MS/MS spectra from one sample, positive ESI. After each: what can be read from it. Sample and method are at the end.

add_spectrum(spectrum="F1", pepmass=200.2007, z="1+", mz_values=[50.0135, 55.0180, 55.0518, 74.0592, 102.9431, 128.0598], intensity_values=[17, 100, 4, 88, 31, 29], label=["", "C3H3O+ loss of C9H23N", "", "C3H8NO+ loss of C9H18", "", ""])
-> C12H26NO+; most likely C12H25NO as [M+H]+. No structure assigned. Estimated probability 0.95. Observed at 2.0 min.
Chance of each structure for C12H25NO [M+H]+: Dodecanamide, CCCCCCCCCCCC(N)=O 0.49; something else 0.51

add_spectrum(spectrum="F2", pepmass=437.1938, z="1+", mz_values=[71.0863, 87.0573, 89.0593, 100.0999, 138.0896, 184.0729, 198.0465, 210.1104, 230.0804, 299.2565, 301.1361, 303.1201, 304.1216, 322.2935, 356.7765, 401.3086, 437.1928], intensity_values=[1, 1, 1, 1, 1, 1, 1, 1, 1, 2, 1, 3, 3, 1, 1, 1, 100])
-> Not annotated. Observed at 1.3 min.

add_spectrum(spectrum="F3", pepmass=448.3423, z="1+", mz_values=[55.0543, 56.0585, 57.0317, 57.0702, 58.0648, 59.0486, 59.0731, 60.0809, 67.0544, 68.0553, 69.0699, 70.0730, 71.0487, 77.0407, 79.0537, 81.0694, 82.0734, 84.0824, 85.0279, 86.0310, 91.0541, 92.0550, 93.0333, 93.0688, 95.0854, 103.0562, 105.0691, 107.0854, 109.1001, 121.0647, 123.1178, 129.0793, 185.0772], intensity_values=[30, 6, 4, 17, 8, 10, 6, 24, 21, 5, 100, 4, 4, 3, 8, 81, 10, 9, 76, 18, 16, 5, 7, 18, 23, 5, 14, 18, 10, 3, 4, 3, 6], label=["C4H7+", "", "", "C4H9+", "", "", "", "C3H10N+", "C5H7+", "", "C5H9+", "", "", "", "C6H7+", "C6H9+", "", "", "C4H5O2+", "", "C7H7+", "", "", "C7H9+", "C7H11+", "", "C8H9+", "C8H11+", "C8H13+", "", "", "", ""])
-> Level 3: C27H45NO4 | [M+H]+ | CAR 20:4 or isomer. The chain is known only by its carbons and double bonds. Belongs to acylcarnitine. Observed at 2.0 min.

add_spectrum(spectrum="F4", pepmass=316.3213, z="1+", mz_values=[55.0543, 56.0495, 57.0706, 58.0654, 60.0443, 67.0533, 69.0685, 70.0649, 71.0481, 71.0848, 74.0603, 81.0707, 83.0860, 84.0096, 88.0747, 95.0852, 97.1001, 109.0993, 110.1000, 111.1174, 112.1176, 120.0816, 124.1195, 149.0956, 224.1530, 240.2712, 243.2076, 254.2829, 255.2080, 255.2844, 266.2844, 267.2859, 284.2945, 285.3011, 298.3103, 316.3194], intensity_values=[14, 4, 15, 3, 100, 7, 13, 7, 6, 7, 26, 27, 12, 4, 4, 30, 7, 17, 4, 4, 4, 3, 4, 7, 4, 10, 5, 12, 5, 6, 23, 7, 47, 5, 8, 7], label=["C4H7+", "C3H6N+", "C4H9+", "", "C2H6NO+", "C5H7+", "", "C4H8N+", "C4H7O+", "C5H11+", "C3H8NO+", "", "C6H11+", "", "C4H10NO+", "C7H11+", "C7H13+", "", "", "C8H15+", "", "", "", "", "", "", "", "C17H36N+ loss of C2H6O2", "", "", "C18H36N+ loss of CH6O2", "", "C18H38NO+ loss of CH4O", "", "C19H40NO+ loss of H2O", "precursor"])
-> C19H42NO2+; most likely C19H41NO2 as [M+H]+. No structure assigned. Estimated probability 0.97. Observed at 2.2 min.

add_spectrum(spectrum="F5", pepmass=444.3688, z="1+", mz_values=[57.0686, 60.0797, 67.0538, 81.0681, 85.0287, 89.0589, 97.0644, 101.0952, 103.0398, 104.1062, 119.0842, 133.0840, 135.1146, 137.0939, 144.1008, 159.1590, 177.1102, 195.1208, 204.1204, 219.1237, 239.0863, 248.2417, 265.1688, 297.2091, 311.1942, 344.1429, 365.1406, 367.2830, 368.2892, 379.1880, 382.1208, 399.2148, 403.3383, 427.1255, 438.4530, 444.3680], intensity_values=[5, 16, 6, 7, 76, 15, 5, 4, 8, 5, 4, 8, 5, 4, 6, 8, 5, 5, 6, 6, 4, 7, 3, 6, 3, 3, 4, 3, 3, 9, 3, 2, 3, 4, 3, 100], label=["", "C3H10N+", "C5H7+", "", "C4H5O2+", "", "C6H9O+", "C6H13O+", "", "C5H14NO+", "C9H11+", "", "", "", "C7H14NO2+", "", "", "", "", "", "", "", "", "", "", "", "", "", "", "", "", "", "", "", "", "precursor"])
-> acylcarnitine; CAR 18:0;O; C25H49NO5; [M+H]+. The places of the oxygens and of any double bond are not determined. Observed at 2.6 min.

add_spectrum(spectrum="F6", pepmass=450.3583, z="1+", mz_values=[55.0544, 57.0328, 57.0702, 58.0652, 59.0475, 60.0812, 61.0845, 67.0542, 69.0698, 70.0737, 77.0381, 81.0692, 82.0729, 83.0480, 84.0804, 85.0286, 91.0545, 93.0691, 95.0848, 103.0378, 105.0693, 109.1012, 112.0112, 119.0833, 144.1024, 145.1048, 159.0480, 163.1151, 192.9789, 365.7220], intensity_values=[4, 2, 2, 11, 3, 33, 6, 19, 100, 9, 3, 55, 5, 4, 4, 78, 2, 10, 18, 3, 4, 4, 5, 3, 9, 5, 3, 4, 3, 3], label=["", "", "", "C3H8N+", "", "C3H10N+", "", "C5H7+", "C5H9+", "", "", "C6H9+", "", "C5H7O+", "C5H10N+", "C4H5O2+", "", "C7H9+", "C7H11+", "", "", "", "", "", "C7H14NO2+", "", "", "", "", ""])
-> The ion is C27H48NO4+. Estimated probability 0.99. Observed at 2.4 min.

add_spectrum(spectrum="F7", pepmass=266.2839, z="1+", mz_values=[53.0381, 55.0549, 56.0494, 57.0516, 57.0690, 67.0540, 68.0569, 69.0697, 70.0643, 71.0871, 79.0532, 81.0697, 82.0712, 84.0843, 93.0682, 95.0837, 109.1012, 110.0956, 112.1201, 149.0842, 157.1006, 171.0905, 181.0993, 196.2068, 199.1071, 211.1435, 227.1165, 249.0570, 250.9414, 250.9745, 252.2648, 266.2842], intensity_values=[11, 6, 100, 9, 15, 29, 12, 27, 11, 13, 13, 9, 7, 4, 14, 21, 42, 3, 8, 2, 4, 10, 6, 4, 7, 9, 6, 5, 6, 6, 6, 12], label=["C4H5+", "C4H7+", "C3H6N+", "", "C4H9+", "C5H7+ loss of C13H29N", "", "C5H9+ loss of C13H27N", "C4H8N+ loss of C14H28", "", "C6H7+ loss of C12H29N", "C6H9+ loss of C12H27N", "", "", "", "", "C8H13+ loss of C10H23N", "", "", "", "", "", "", "", "", "", "", "", "", "", "", "precursor"])
-> The ion is C18H36N+. Estimated probability 0.99. Observed at 1.4 min.

add_spectrum(spectrum="F8", pepmass=390.3367, z="1+", mz_values=[56.0491, 67.0549, 82.0642, 89.0590, 104.1075, 131.0464, 133.1022, 145.0629, 147.0684, 149.0587, 151.0754, 152.0770, 162.0663, 163.0750, 166.0826, 168.0392, 184.0693, 191.0001, 195.0371, 203.1017, 265.1089, 300.8215, 331.2634, 332.8595, 332.9352, 354.8045, 355.2947, 356.3562, 357.2365, 372.3243, 373.3257, 374.3346, 375.0753, 376.1753, 376.2592, 390.3375], intensity_values=[14, 9, 9, 8, 18, 12, 14, 14, 9, 36, 100, 14, 20, 38, 11, 9, 10, 12, 9, 20, 12, 11, 10, 11, 11, 20, 9, 16, 12, 55, 18, 19, 15, 10, 8, 94], label=["C3H6N+", "C5H7+", "C5H8N+", "", "C5H14NO+", "", "", "", "", "C9H9O2+", "C9H11O2+", "", "C10H10O2+•", "C10H11O2+", "", "", "", "", "", "", "", "", "C22H35O2+ loss of C3H9N", "", "", "", "", "", "", "C25H42NO+ loss of H2O", "", "", "", "", "", "precursor"])
-> The ion is C25H44NO2+. Estimated probability 0.95. Observed at 2.8 min.

add_spectrum(spectrum="F9", pepmass=496.3398, z="1+", mz_values=[57.0323, 57.0710, 60.0812, 69.0701, 71.0857, 84.0892, 85.1002, 86.0965, 87.0998, 104.1070, 105.1106, 106.1124, 124.9997, 150.0656, 151.0695, 166.0624, 168.0781, 169.0828, 184.0728, 185.0763, 186.0693, 240.0984, 313.2721, 468.2148], intensity_values=[3, 3, 12, 3, 8, 3, 3, 53, 8, 83, 7, 3, 22, 6, 2, 8, 3, 3, 100, 10, 3, 2, 2, 3], label=["", "", "C3H10N+", "", "C5H11+", "", "", "C5H12N+", "", "C5H14NO+", "", "", "C2H6O4P+", "", "", "C5H13NO3P+", "", "", "", "", "", "", "", ""])
-> lysophosphatidylcholine; LPC 16:0; C24H50NO7P; [M+H]+. Observed at 2.4 min.

add_spectrum(spectrum="F10", pepmass=392.3162, z="1+", mz_values=[55.0540, 56.0491, 57.0699, 66.0422, 67.0547, 69.0706, 71.0849, 81.0692, 83.0858, 94.0639, 95.0863, 98.0589, 109.1016, 131.0475, 146.0565, 147.0449, 149.0613, 152.1043, 156.8879, 160.0515, 161.0602, 162.0574, 164.0719, 173.0553, 175.0753, 176.0699, 176.9315, 203.0999, 221.1296, 251.1416, 274.1858, 302.1863, 304.1858, 347.2126, 372.2881, 373.2939], intensity_values=[56, 24, 71, 19, 35, 93, 24, 100, 59, 62, 29, 17, 24, 28, 15, 17, 50, 22, 29, 15, 36, 23, 61, 28, 28, 16, 18, 20, 19, 24, 15, 16, 29, 16, 33, 22], label=["C4H7+", "C3H6N+", "C4H9+", "", "C5H7+", "C5H9+", "C5H11+", "C6H9+", "C6H11+", "C6H8N+", "", "C5H8NO+", "C8H13+", "", "", "", "", "", "", "C10H8O2+•", "", "", "", "", "C11H11O2+", "C10H10NO2+", "", "", "", "", "", "", "", "", "", ""])
-> The ion is C24H42NO3+. Estimated probability 0.93. Observed at 1.5 min.

add_spectrum(spectrum="F11", pepmass=464.3740, z="1+", mz_values=[55.0541, 57.0338, 57.0701, 67.0536, 69.0336, 69.0698, 71.0842, 79.0530, 80.0483, 81.0696, 83.0507, 83.0859, 93.0679, 95.0863, 97.0646, 99.0446, 104.1052, 107.0837, 108.0811, 109.1004, 119.0844, 121.0998, 123.1172, 135.1154, 137.1317, 138.1378, 154.0073, 158.0573, 158.1144, 180.0811, 181.0953, 185.0760, 251.1026, 253.1360, 299.2649, 343.2939], intensity_values=[11, 5, 7, 11, 6, 100, 6, 4, 4, 54, 4, 7, 8, 38, 3, 6, 4, 4, 4, 30, 7, 8, 9, 8, 6, 4, 4, 3, 5, 11, 4, 3, 5, 4, 4, 6], label=["C4H7+", "C3H5O+", "C4H9+", "C5H7+", "C4H5O+", "C5H9+", "", "C6H7+", "", "C6H9+", "", "C6H11+", "", "", "", "C5H7O2+", "", "", "", "C8H13+", "C9H11+", "C9H13+", "C9H15+", "C10H15+", "C10H17+", "", "", "", "", "C13H10N+", "", "", "", "", "", ""])
-> The ion is C28H50NO4+. Estimated probability 0.94. Observed at 2.3 min.

add_spectrum(spectrum="F12", pepmass=282.2796, z="1+", mz_values=[53.0379, 55.0546, 56.0497, 56.9644, 57.0336, 57.0696, 58.0651, 60.0444, 61.0483, 66.0461, 67.0540, 68.0510, 69.0699, 70.0648, 71.0686, 71.0864, 77.0381, 78.0419, 78.9838, 79.0535, 81.0693, 82.0654, 83.0475, 84.9581, 91.0540, 94.0627, 95.0852, 109.0864, 124.1118, 143.0828, 157.1017, 167.0840, 171.1136, 182.0880, 209.8689], intensity_values=[4, 100, 38, 2, 7, 21, 4, 11, 4, 3, 12, 5, 25, 5, 3, 4, 7, 5, 4, 10, 11, 13, 4, 3, 3, 5, 4, 3, 3, 3, 2, 4, 3, 3, 3], label=["C4H5+", "C4H7+", "C3H6N+", "", "C3H5O+", "C4H9+", "", "C2H6NO+", "", "", "C5H7+", "", "C5H9+", "C4H8N+", "", "", "C6H5+", "", "", "C6H7+", "C6H9+", "C5H8N+", "", "", "", "", "", "", "", "", "", "", "", "", ""])
-> The ion is C18H36NO+. Estimated probability 1.00. Observed at 1.2 min.

add_spectrum(spectrum="F13", pepmass=424.3419, z="1+", mz_values=[59.0499, 60.0799, 67.0537, 71.0851, 81.0688, 83.0854, 85.0289, 89.0602, 95.0852, 100.0104, 107.0833, 109.0628, 109.0992, 123.0822, 123.1148, 127.0724, 133.0868, 137.1306, 144.1027, 147.0632, 149.1302, 155.1060, 170.0414, 183.1157, 194.1971, 215.1278, 222.2314, 226.1569, 235.2430, 236.2466, 245.2248, 329.2491, 365.2693, 366.2724, 367.2813, 424.3424], intensity_values=[7, 50, 19, 16, 9, 16, 100, 24, 29, 8, 19, 6, 8, 10, 10, 6, 6, 11, 12, 11, 9, 8, 7, 9, 5, 6, 6, 6, 20, 6, 19, 9, 73, 39, 8, 67], label=["C3H7O+", "C3H10N+", "C5H7+", "C5H11+", "C6H9+", "C6H11+", "C4H5O2+", "", "C7H11+", "", "", "", "", "", "", "", "", "", "", "", "", "C9H15O2+", "", "C14H15+", "", "C11H19O4+", "", "", "", "", "C18H29+ loss of C7H17NO4", "", "C22H37O4+ loss of C3H9N", "", "C22H39O4+ loss of C3H7N", "precursor"])
-> Level 3: CAR 18:2 | C25H45NO4 | [M+H]+. Double-bond position and branching are not determined. Observed at 2.8 min.

add_spectrum(spectrum="F14", pepmass=482.3621, z="1+", mz_values=[71.0722, 71.0856, 86.0958, 89.0601, 104.1063, 105.1095, 184.0728, 451.2905, 482.3601], intensity_values=[2, 3, 8, 4, 100, 7, 10, 3, 44], label=["", "", "C5H12N+", "", "C5H14NO+", "", "", "", "precursor"])
-> C24H52NO6P, seen as [M+H]+: LPC O-16:0. The spectrum gives chain length, not branching or attachment site. Observed at 2.6 min.

add_spectrum(spectrum="F15", pepmass=330.3365, z="1+", mz_values=[55.0548, 56.0497, 57.0696, 58.0727, 60.0442, 61.0480, 69.0360, 69.0716, 70.0650, 71.0858, 72.0888, 81.0703, 88.0756, 90.0807, 91.0538, 93.0685, 95.0251, 102.0899, 106.0861, 107.0468, 107.0846, 108.0701, 110.1022, 112.1098, 119.0587, 129.0695, 143.0799, 167.0864, 187.1103, 193.1213, 209.1317, 212.0819, 249.1284, 265.0843, 312.3214, 313.3291], intensity_values=[22, 8, 67, 11, 10, 5, 7, 3, 100, 11, 5, 7, 26, 4, 7, 6, 4, 4, 19, 8, 4, 4, 3, 7, 2, 9, 4, 4, 3, 4, 4, 2, 3, 4, 5, 6], label=["C4H7+", "", "C4H9+", "", "", "", "", "", "", "C5H11+", "", "C6H9+", "", "", "", "", "", "", "", "", "C8H11+", "", "", "", "", "", "", "", "", "", "", "", "", "", "", ""])
-> The ion is C20H44NO2+. Estimated probability 0.97. Observed at 1.9 min.

add_spectrum(spectrum="F16", pepmass=512.3714, z="1+", mz_values=[60.0813, 86.0958, 100.1106, 104.1071, 105.1098, 184.0727, 185.0746, 512.3703], intensity_values=[4, 6, 3, 100, 8, 14, 2, 64], label=["C3H10N+", "C5H12N+", "", "C5H14NO+", "", "", "", "precursor"])
-> The ion is C25H55NO7P+. Likely class: Glycerophospholipids. Estimated probability 0.99. Observed at 2.2 min.

add_spectrum(spectrum="F17", pepmass=316.3213, z="1+", mz_values=[53.0138, 55.0417, 55.0546, 56.0449, 57.0334, 57.0695, 58.0656, 60.0442, 65.0366, 68.0491, 70.0649, 71.0683, 71.0850, 74.0599, 77.0419, 79.0538, 85.1023, 88.0754, 91.0548, 92.0576, 97.0636, 103.0542, 105.0688, 106.0844, 107.0856, 114.9161, 117.0719, 143.0858, 156.8877, 159.0808, 181.0665, 184.1136], intensity_values=[2, 6, 11, 2, 4, 86, 17, 5, 4, 11, 100, 6, 6, 2, 2, 2, 2, 25, 3, 5, 6, 5, 5, 4, 9, 3, 2, 4, 3, 3, 2, 2], label=["", "", "C4H7+", "", "", "C4H9+", "", "", "", "", "", "", "C5H11+", "", "", "", "", "", "", "", "C6H9O+", "", "", "", "C8H11+", "", "", "", "", "", "", ""])
-> The ion is C19H42NO2+. Likely class: Fatty Acyls. Estimated probability 1.00. Observed at 1.2 min.

add_spectrum(spectrum="F18", pepmass=314.3056, z="1+", mz_values=[55.0547, 56.0504, 57.0342, 58.0651, 60.0436, 65.0387, 67.0535, 69.0331, 71.0804, 74.0592, 77.0371, 79.0538, 80.0611, 81.0682, 82.0658, 91.0543, 98.9754, 103.0540, 105.0703, 107.0854, 109.1016, 110.1031, 115.0520, 117.0685, 129.0659, 142.0766, 145.0754, 145.1010, 153.1120, 159.0806, 181.0983, 196.0903, 199.0997, 211.1152, 214.1169, 234.1119], intensity_values=[100, 28, 23, 27, 39, 23, 26, 20, 8, 21, 7, 42, 16, 9, 13, 25, 8, 15, 11, 8, 10, 14, 12, 38, 38, 16, 16, 20, 20, 20, 28, 9, 7, 11, 7, 21], label=["C4H7+", "", "C3H5O+", "C3H8N+", "C2H6NO+", "C5H5+", "C5H7+", "C4H5O+", "", "C3H8NO+", "", "C6H7+", "", "", "C5H8N+", "C7H7+", "", "", "C8H9+", "C8H11+", "C8H13+", "", "", "", "", "", "", "", "", "", "", "", "", "", "", ""])
-> The ion is C19H40NO2+. Estimated probability 0.96. Observed at 2.3 min.

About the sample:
Species: Tunicata
Mass spectrometer: 6545 Q-TOF LC/MS
Study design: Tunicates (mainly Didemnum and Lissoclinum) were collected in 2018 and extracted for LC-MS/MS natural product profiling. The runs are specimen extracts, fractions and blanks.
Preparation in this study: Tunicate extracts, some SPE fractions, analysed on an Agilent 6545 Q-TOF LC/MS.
Material: tunicate
Method: Agilent 6545 Q-TOF LC/MS
Title: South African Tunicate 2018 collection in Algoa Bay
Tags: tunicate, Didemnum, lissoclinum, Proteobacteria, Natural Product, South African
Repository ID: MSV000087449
